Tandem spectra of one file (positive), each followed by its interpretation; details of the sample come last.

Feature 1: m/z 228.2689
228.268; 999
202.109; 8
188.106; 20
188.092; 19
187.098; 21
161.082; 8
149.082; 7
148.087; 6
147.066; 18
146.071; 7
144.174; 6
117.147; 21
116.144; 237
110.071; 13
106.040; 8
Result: Ion formula C15H34N+; adduct and structure open. Likely class: Organonitrogen compounds. (p = 0.96). Retention time: 9.5 min.
Fragment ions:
116.144 = C7H18N+
228.268 = precursor

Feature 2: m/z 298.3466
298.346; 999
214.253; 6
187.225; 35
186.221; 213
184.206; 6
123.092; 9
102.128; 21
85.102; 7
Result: Ion formula C20H44N+; adduct and structure open. Likely class: Organonitrogen compounds. (p = 0.97). Retention time: 9.5 min.
Fragment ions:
102.128 = C6H16N+
186.221 = C12H28N+
298.346 = precursor

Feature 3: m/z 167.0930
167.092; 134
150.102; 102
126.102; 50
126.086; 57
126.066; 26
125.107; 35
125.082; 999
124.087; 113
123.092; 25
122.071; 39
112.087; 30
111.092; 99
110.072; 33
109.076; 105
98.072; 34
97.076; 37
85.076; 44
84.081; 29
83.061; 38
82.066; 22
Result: Likely formula C7H10N4O ([M+H]+, ion C7H11N4O+). Likely class: Organonitrogen compounds. (p = 0.94). Retention time: 9.5 min.
Structure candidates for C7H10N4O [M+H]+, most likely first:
CC(=O)Nc1nc(C)nc(C)n1 (in silico) (0.06)
CC(=O)Nc1nnc(C)c(C)n1 (in silico) (0.05)
N-[6-(methylamino)pyrimidin-4-yl]acetamide, CNc1cc(NC(C)=O)ncn1 (0.04)
none of these (0.85)
Fragment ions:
85.076 = C4H9N2+ (loss of C3H2N2O)
109.076 = C6H9N2+ (loss of CH2N2O)
111.092 = C6H11N2+ (loss of CN2O)
124.087 = C6H10N3+ (loss of HNCO)
125.082 = C5H9N4+ (loss of C2H2O)
167.092 = precursor

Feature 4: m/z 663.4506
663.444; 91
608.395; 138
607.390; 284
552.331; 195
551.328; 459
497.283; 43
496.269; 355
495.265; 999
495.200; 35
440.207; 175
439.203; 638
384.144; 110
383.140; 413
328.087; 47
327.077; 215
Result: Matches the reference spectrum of Tris(2,4-di-tert-butylphenyl)phosphate. Formula C42H63O4P, ion [M+H]+, structure CC(C)(C)c1ccc(OP(=O)(Oc2ccc(C(C)(C)C)cc2C(C)(C)C)Oc2ccc(C(C)(C)C)cc2C(C)(C)C)c(C(C)(C)C)c1. Regioisomers cannot be ruled out by MS2. Class: Organic acids and derivatives > Organic phosphoric acids and derivatives. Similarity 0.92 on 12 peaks. Retention time: 9.5 min.
Fragment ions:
327.077 = C18H16O4P+
383.140 = C22H24O4P+
439.203 = C26H32O4P+
495.265 = C30H40O4P+
551.328 = C34H48O4P+
607.390 = C38H56O4P+ (loss of C4H8)

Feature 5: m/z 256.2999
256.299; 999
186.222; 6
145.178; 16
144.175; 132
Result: Ion formula C17H38N+; adduct and structure open. Likely class: Organonitrogen compounds. (p = 1.00). Retention time: 9.6 min.
Fragment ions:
144.175 = C9H22N+
186.222 = C12H28N+ (loss of C5H10)
256.299 = precursor

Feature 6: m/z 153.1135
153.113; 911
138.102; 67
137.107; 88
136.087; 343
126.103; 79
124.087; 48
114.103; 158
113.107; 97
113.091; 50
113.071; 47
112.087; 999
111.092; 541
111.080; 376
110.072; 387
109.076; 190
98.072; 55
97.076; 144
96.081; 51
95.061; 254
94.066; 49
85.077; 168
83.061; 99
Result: Ion formula C7H13N4+; adduct and structure open. (p = 1.00). Retention time: 9.6 min.
Fragment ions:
83.061 = C4H7N2+ (loss of C3H6N2)
85.077 = C4H9N2+ (loss of C3H4N2)
94.066 = C6H8N+ (loss of CH5N3)
95.061 = C5H7N2+ (loss of C2H6N2)
96.081 = C6H10N+ (loss of CH3N3)
97.076 = C5H9N2+ (loss of C2H4N2)
98.072 = C4H8N3+ (loss of C3H5N)
109.076 = C6H9N2+ (loss of CH4N2)
110.072 = C5H8N3+ (loss of C2H5N)
111.092 = C6H11N2+ (loss of CH2N2)
112.087 = C5H10N3+ (loss of C2H3N)
113.107 = C6H13N2+ (loss of CN2)
114.103 = C5H12N3+ (loss of C2HN)
124.087 = C6H10N3+ (loss of CH3N)
126.103 = C6H12N3+ (loss of HCN)
136.087 = C7H10N3+ (loss of NH3)
153.113 = precursor

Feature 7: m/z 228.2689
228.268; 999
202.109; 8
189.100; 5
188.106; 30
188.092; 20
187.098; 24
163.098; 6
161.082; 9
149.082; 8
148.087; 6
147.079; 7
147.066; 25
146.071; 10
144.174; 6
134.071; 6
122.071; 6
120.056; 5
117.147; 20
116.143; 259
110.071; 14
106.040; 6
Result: Ion formula C15H34N+; adduct and structure open. Likely class: Organonitrogen compounds. (p = 0.96). Retention time: 9.5 min.
Fragment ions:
116.143 = C7H18N+
228.268 = precursor

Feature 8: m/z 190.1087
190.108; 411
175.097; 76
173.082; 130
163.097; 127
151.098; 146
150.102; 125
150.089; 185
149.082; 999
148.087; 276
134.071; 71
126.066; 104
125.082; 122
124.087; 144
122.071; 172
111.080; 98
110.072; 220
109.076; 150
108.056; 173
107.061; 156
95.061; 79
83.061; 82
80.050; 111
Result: Ion formula C9H12N5+; adduct and structure open. (p = 0.97). Retention time: 9.6 min.
Fragment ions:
80.050 = C5H6N+
83.061 = C4H7N2+
95.061 = C5H7N2+ (loss of C4H5N3)
107.061 = C6H7N2+ (loss of C3H5N3)
108.056 = C5H6N3+ (loss of C4H6N2)
109.076 = C6H9N2+ (loss of C3H3N3)
110.072 = C5H8N3+ (loss of C4H4N2)
122.071 = C6H8N3+ (loss of C3H4N2)
124.087 = C6H10N3+ (loss of C3H2N2)
125.082 = C5H9N4+ (loss of C4H3N)
134.071 = C7H8N3+ (loss of C2H4N2)
148.087 = C8H10N3+ (loss of CH2N2)
149.082 = C7H9N4+ (loss of C2H3N)
150.102 = C8H12N3+ (loss of CN2)
151.098 = C7H11N4+ (loss of C2HN)
163.097 = C8H11N4+ (loss of HCN)
173.082 = C9H9N4+ (loss of NH3)
190.108 = precursor

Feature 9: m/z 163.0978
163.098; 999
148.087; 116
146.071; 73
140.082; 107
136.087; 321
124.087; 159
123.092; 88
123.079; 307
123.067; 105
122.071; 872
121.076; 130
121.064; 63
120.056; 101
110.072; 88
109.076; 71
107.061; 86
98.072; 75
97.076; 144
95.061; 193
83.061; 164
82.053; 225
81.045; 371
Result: Ion formula C8H11N4+; adduct and structure open. (p = 1.00). Retention time: 9.5 min.
Fragment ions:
81.045 = C4H5N2+ (loss of C4H6N2)
83.061 = C4H7N2+ (loss of C4H4N2)
95.061 = C5H7N2+ (loss of C3H4N2)
97.076 = C5H9N2+ (loss of C3H2N2)
98.072 = C4H8N3+ (loss of C4H3N)
107.061 = C6H7N2+ (loss of C2H4N2)
109.076 = C6H9N2+ (loss of C2H2N2)
110.072 = C5H8N3+ (loss of C3H3N)
120.056 = C6H6N3+ (loss of C2H5N)
121.076 = C7H9N2+ (loss of CH2N2)
122.071 = C6H8N3+ (loss of C2H3N)
123.067 = C5H7N4+ (loss of C3H4)
123.092 = C7H11N2+ (loss of CN2)
124.087 = C6H10N3+ (loss of C2HN)
136.087 = C7H10N3+ (loss of HCN)
146.071 = C8H8N3+ (loss of NH3)
163.098 = precursor

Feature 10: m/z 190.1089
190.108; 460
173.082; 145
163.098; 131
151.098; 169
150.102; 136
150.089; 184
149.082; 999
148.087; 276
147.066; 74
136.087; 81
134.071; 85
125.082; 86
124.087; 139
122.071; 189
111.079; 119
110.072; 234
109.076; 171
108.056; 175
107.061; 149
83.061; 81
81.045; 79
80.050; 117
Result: Ion formula C9H12N5+; adduct and structure open. (p = 0.99). Retention time: 9.5 min.
Fragment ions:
80.050 = C5H6N+
81.045 = C4H5N2+
83.061 = C4H7N2+
107.061 = C6H7N2+ (loss of C3H5N3)
108.056 = C5H6N3+ (loss of C4H6N2)
109.076 = C6H9N2+ (loss of C3H3N3)
110.072 = C5H8N3+ (loss of C4H4N2)
122.071 = C6H8N3+ (loss of C3H4N2)
124.087 = C6H10N3+ (loss of C3H2N2)
125.082 = C5H9N4+ (loss of C4H3N)
134.071 = C7H8N3+ (loss of C2H4N2)
136.087 = C7H10N3+ (loss of C2H2N2)
147.066 = C7H7N4+ (loss of C2H5N)
148.087 = C8H10N3+ (loss of CH2N2)
149.082 = C7H9N4+ (loss of C2H3N)
150.102 = C8H12N3+ (loss of CN2)
151.098 = C7H11N4+ (loss of C2HN)
163.098 = C8H11N4+ (loss of HCN)
173.082 = C9H9N4+ (loss of NH3)
190.108 = precursor

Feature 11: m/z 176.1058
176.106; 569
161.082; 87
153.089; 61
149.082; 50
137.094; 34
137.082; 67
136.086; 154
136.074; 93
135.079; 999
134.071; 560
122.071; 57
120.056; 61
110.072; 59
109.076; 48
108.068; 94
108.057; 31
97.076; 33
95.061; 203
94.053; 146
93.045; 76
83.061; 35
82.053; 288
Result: Unassigned. Retention time: 9.7 min.

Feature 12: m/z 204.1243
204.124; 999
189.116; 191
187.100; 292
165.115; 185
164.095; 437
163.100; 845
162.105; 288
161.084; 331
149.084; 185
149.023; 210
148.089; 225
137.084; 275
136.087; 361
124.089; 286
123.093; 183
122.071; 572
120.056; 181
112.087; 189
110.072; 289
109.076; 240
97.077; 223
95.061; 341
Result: Ion formula C10H14N5+; adduct and structure open. (p = 1.00). Retention time: 9.6 min.
Fragment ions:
95.061 = C5H7N2+
97.077 = C5H9N2+
109.076 = C6H9N2+ (loss of C4H5N3)
110.072 = C5H8N3+ (loss of C5H6N2)
112.087 = C5H10N3+ (loss of C5H4N2)
120.056 = C6H6N3+ (loss of C4H8N2)
122.071 = C6H8N3+ (loss of C4H6N2)
123.093 = C7H11N2+ (loss of C3H3N3)
124.089 = C6H10N3+ (loss of C4H4N2)
136.087 = C7H10N3+ (loss of C3H4N2)
137.084 = C6H9N4+ (loss of C4H5N)
148.089 = C8H10N3+ (loss of C2H4N2)
149.084 = C7H9N4+ (loss of C3H5N)
161.084 = C8H9N4+ (loss of C2H5N)
162.105 = C9H12N3+ (loss of CH2N2)
163.100 = C8H11N4+ (loss of C2H3N)
164.095 = C7H10N5+ (loss of C3H4)
165.115 = C8H13N4+ (loss of C2HN)
187.100 = C10H11N4+ (loss of NH3)
204.124 = precursor

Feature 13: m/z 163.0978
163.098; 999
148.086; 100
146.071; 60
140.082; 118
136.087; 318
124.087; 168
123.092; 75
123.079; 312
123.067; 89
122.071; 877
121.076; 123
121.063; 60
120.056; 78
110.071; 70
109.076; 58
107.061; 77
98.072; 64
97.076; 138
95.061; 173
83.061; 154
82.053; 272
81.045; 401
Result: Ion formula C8H11N4+; adduct and structure open. (p = 1.00). Retention time: 9.7 min.
Fragment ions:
81.045 = C4H5N2+ (loss of C4H6N2)
83.061 = C4H7N2+ (loss of C4H4N2)
95.061 = C5H7N2+ (loss of C3H4N2)
97.076 = C5H9N2+ (loss of C3H2N2)
98.072 = C4H8N3+ (loss of C4H3N)
107.061 = C6H7N2+ (loss of C2H4N2)
109.076 = C6H9N2+ (loss of C2H2N2)
110.071 = C5H8N3+ (loss of C3H3N)
120.056 = C6H6N3+ (loss of C2H5N)
121.076 = C7H9N2+ (loss of CH2N2)
122.071 = C6H8N3+ (loss of C2H3N)
123.067 = C5H7N4+ (loss of C3H4)
123.092 = C7H11N2+ (loss of CN2)
124.087 = C6H10N3+ (loss of C2HN)
136.087 = C7H10N3+ (loss of HCN)
146.071 = C8H8N3+ (loss of NH3)
163.098 = precursor

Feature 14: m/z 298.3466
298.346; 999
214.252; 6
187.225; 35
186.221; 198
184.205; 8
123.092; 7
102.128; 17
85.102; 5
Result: Ion formula C20H44N+; adduct and structure open. Likely class: Organonitrogen compounds. (p = 0.97). Retention time: 9.6 min.
Fragment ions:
102.128 = C6H16N+
184.205 = C12H26N+
186.221 = C12H28N+
298.346 = precursor

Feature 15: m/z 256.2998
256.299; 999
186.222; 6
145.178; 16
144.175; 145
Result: Ion formula C17H38N+; adduct and structure open. Likely class: Organonitrogen compounds. (p = 1.00). Retention time: 9.5 min.
Fragment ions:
144.175 = C9H22N+
186.222 = C12H28N+ (loss of C5H10)
256.299 = precursor

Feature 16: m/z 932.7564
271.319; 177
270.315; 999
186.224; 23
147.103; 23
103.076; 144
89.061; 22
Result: Not annotated. Retention time: 9.5 min.

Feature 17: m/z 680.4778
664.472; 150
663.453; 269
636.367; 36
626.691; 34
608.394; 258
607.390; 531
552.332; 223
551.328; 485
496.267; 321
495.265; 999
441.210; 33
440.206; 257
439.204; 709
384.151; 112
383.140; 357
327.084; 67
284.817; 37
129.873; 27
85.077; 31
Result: Ion formula C42H67NO4P+; adduct and structure open. Likely class: Organic phosphoric acids and derivatives. (p = 0.94). Retention time: 9.5 min.
Fragment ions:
383.140 = C22H24O4P+
439.204 = C26H32O4P+
495.265 = C30H40O4P+
551.328 = C34H48O4P+
607.390 = C38H56O4P+ (loss of C4H11N)
663.453 = C42H64O4P+ (loss of NH3)

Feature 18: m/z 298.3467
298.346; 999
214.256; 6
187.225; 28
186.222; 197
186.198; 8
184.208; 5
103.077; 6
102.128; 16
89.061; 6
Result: Ion formula C20H44N+; adduct and structure open. Likely class: Organonitrogen compounds. (p = 0.97). Retention time: 9.7 min.
Fragment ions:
102.128 = C6H16N+
186.222 = C12H28N+
298.346 = precursor

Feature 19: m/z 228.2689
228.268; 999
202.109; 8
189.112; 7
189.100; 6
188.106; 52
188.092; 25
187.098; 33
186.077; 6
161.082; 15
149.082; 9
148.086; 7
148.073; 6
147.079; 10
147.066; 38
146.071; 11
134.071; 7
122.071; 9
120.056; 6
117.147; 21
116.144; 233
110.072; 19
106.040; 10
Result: Ion formula C15H34N+; adduct and structure open. Likely class: Organonitrogen compounds. (p = 0.96). Retention time: 9.6 min.
Fragment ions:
116.144 = C7H18N+
228.268 = precursor

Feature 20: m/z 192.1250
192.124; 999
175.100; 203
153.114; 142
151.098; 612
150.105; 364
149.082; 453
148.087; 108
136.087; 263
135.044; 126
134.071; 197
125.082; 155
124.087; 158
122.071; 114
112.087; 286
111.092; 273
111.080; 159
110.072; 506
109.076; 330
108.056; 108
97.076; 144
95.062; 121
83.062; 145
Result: Ion formula C9H14N5+; adduct and structure open. (p = 0.96). Retention time: 9.5 min.
Fragment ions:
83.062 = C4H7N2+
95.062 = C5H7N2+ (loss of C4H7N3)
97.076 = C5H9N2+ (loss of C4H5N3)
108.056 = C5H6N3+ (loss of C4H8N2)
109.076 = C6H9N2+ (loss of C3H5N3)
110.072 = C5H8N3+ (loss of C4H6N2)
111.092 = C6H11N2+ (loss of C3H3N3)
112.087 = C5H10N3+ (loss of C4H4N2)
122.071 = C6H8N3+ (loss of C3H6N2)
124.087 = C6H10N3+ (loss of C3H4N2)
125.082 = C5H9N4+ (loss of C4H5N)
134.071 = C7H8N3+ (loss of C2H6N2)
136.087 = C7H10N3+ (loss of C2H4N2)
148.087 = C8H10N3+ (loss of CH4N2)
149.082 = C7H9N4+ (loss of C2H5N)
150.105 = C8H12N3+ (loss of CH2N2)
151.098 = C7H11N4+ (loss of C2H3N)
153.114 = C7H13N4+ (loss of C2HN)
175.100 = C9H11N4+ (loss of NH3)
192.124 = precursor

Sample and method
Organism or sample type: Homo sapiens
MS platform: Q Exactive
Study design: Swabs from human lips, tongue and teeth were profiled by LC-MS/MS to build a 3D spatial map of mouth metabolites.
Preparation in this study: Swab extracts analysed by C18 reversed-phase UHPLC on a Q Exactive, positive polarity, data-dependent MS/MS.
Material: mouth swab
Method: C18 RP-UHPLC, Q Exactive, positive mode
Project: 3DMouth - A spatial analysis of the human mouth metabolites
